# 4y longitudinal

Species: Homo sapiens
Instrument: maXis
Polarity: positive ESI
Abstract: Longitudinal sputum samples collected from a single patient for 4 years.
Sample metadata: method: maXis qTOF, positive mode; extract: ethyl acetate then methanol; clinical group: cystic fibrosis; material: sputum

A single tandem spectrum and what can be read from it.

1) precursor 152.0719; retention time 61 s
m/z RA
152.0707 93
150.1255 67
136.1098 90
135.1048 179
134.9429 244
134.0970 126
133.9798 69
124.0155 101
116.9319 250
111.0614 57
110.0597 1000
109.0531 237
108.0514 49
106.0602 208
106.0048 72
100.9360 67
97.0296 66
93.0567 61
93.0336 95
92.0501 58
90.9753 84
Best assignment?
Ion formula C8H10NO2+; adduct and structure open.
Chance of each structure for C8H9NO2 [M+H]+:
- Acetaminophen, CC(=O)Nc1ccc(O)cc1: 23%
- 3-Acetamidophenol, CC(=O)Nc1cccc(O)c1: 3%
- none of these: 74%
